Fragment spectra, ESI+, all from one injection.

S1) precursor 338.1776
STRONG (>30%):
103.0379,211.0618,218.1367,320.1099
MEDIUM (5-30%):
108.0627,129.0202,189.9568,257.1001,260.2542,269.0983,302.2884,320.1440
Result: Not annotated. Retention time: 0.7 min.

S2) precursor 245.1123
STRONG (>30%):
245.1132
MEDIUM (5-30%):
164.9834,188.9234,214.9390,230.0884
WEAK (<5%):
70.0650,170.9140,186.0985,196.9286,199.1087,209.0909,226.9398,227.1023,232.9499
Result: Unknown. Retention time: 0.8 min.

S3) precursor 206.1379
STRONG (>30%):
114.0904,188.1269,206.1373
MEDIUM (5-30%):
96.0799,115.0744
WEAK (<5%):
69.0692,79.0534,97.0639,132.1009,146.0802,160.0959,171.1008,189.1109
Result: Ion C9H20NO4+, likely [M+H]+ of C9H19NO4; structure open. (p = 0.97). Retention time: 0.8 min.
Peak assignments: 96.0799 C6H10N+ (loss of C3H10O4); 114.0904 C6H12NO+ (loss of C3H8O3); 115.0744 C6H11O2+ (loss of C3H9NO2); 188.1269 C9H18NO3+ (loss of H2O); 206.1373 C9H20NO4+ precursor
Structure candidates for C9H19NO4 [M+H]+, most likely first: 9% NCCCCCC(=O)OCC(O)CO (in silico); 7% NCCCCCC(=O)OC(CO)CO (in silico); 84% none of these

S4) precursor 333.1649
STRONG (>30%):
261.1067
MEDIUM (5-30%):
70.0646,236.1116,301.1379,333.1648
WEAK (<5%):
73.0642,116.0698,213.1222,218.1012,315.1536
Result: Best ion formula, uncertain: C14H25N2O7+. (p = 0.69). Retention time: 1.0 min.
Peak assignments: 70.0646 C4H8N+; 73.0642 C4H9O+; 116.0698 C5H10NO2+; 213.1222 C10H17N2O3+ (loss of C4H8O4); 236.1116 C9H18NO6+ (loss of C5H7NO); 261.1067 C10H17N2O6+ (loss of C4H8O); 301.1379 C13H21N2O6+ (loss of CH4O); 333.1648 C14H25N2O7+ precursor

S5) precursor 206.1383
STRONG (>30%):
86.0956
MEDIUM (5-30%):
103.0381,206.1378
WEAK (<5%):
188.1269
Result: The ion is C9H20NO4+. Likely class: Carboxylic acids and derivatives. (p = 1.00). Retention time: 1.0 min.
Peak assignments: 86.0956 C5H12N+ (loss of C4H8O4); 103.0381 C4H7O3+ (loss of C5H13NO); 188.1269 C9H18NO3+ (loss of H2O); 206.1378 C9H20NO4+ precursor

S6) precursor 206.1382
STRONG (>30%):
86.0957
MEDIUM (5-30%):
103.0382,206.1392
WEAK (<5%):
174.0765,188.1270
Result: The ion is C9H20NO4+. (p = 1.00). Retention time: 1.0 min.
Peak assignments: 86.0957 C5H12N+ (loss of C4H8O4); 103.0382 C4H7O3+ (loss of C5H13NO); 188.1270 C9H18NO3+ (loss of H2O); 206.1392 C9H20NO4+ precursor

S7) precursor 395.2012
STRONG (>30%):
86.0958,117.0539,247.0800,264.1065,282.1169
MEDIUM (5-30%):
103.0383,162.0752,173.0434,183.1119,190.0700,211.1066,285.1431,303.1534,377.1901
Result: Ion C16H31N2O9+, likely [M+H]+ of C16H30N2O9; structure open. Likely class: Carboxylic acids and derivatives. (p = 0.99). Retention time: 1.0 min.
Peak assignments: 86.0958 C5H12N+; 103.0383 C4H7O3+; 117.0539 C5H9O3+; 162.0752 C6H12NO4+; 173.0434 C7H9O5+; 183.1119 C9H15N2O2+; 190.0700 C7H12NO5+; 211.1066 C10H15N2O3+ (loss of C6H16O6); 247.0800 C10H15O7+ (loss of C6H16N2O2); 264.1065 C10H18NO7+ (loss of C6H13NO2); 282.1169 C10H20NO8+ (loss of C6H11NO); 285.1431 C13H21N2O5+ (loss of C3H10O4); 303.1534 C13H23N2O6+ (loss of C3H8O3); 377.1901 C16H29N2O8+ (loss of H2O)
Structure candidates for C16H30N2O9 [M+H]+, most likely first: 13% CC(C)CC(N)C(=O)NC(CC(=O)OCC(O)CO)C(=O)OCC(O)CO (in silico); 3% CCC(C)C(N)C(=O)NC(CC(=O)OCC(O)CO)C(=O)OCC(O)CO (in silico); 84% none of these

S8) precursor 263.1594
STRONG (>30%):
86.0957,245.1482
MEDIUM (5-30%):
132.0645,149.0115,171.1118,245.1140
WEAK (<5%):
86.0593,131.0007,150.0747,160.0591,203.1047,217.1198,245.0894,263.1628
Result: Ion C11H23N2O5+, likely [M+H]+ of C11H22N2O5; structure open. Likely class: Carboxylic acids and derivatives. (p = 0.99). Retention time: 1.0 min.
Peak assignments: 86.0593 C4H8NO+ (loss of C7H15NO4); 86.0957 C5H12N+ (loss of C6H11NO5); 132.0645 C5H10NO3+ (loss of C6H13NO2); 160.0591 C6H10NO4+ (loss of C5H13NO); 171.1118 C8H15N2O2+ (loss of C3H8O3); 245.1482 C11H21N2O4+ (loss of H2O)
Structure candidates for C11H22N2O5 [M+H]+, most likely first: 8% CCC(C)C(N)C(=O)NCC(=O)OCC(O)CO (in silico); 6% CC(C)CC(N)C(=O)NCC(=O)OCC(O)CO (in silico); 86% none of these

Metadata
Source given for the study: environmental samples
Instrument: LTQ Orbitrap Elite
Material: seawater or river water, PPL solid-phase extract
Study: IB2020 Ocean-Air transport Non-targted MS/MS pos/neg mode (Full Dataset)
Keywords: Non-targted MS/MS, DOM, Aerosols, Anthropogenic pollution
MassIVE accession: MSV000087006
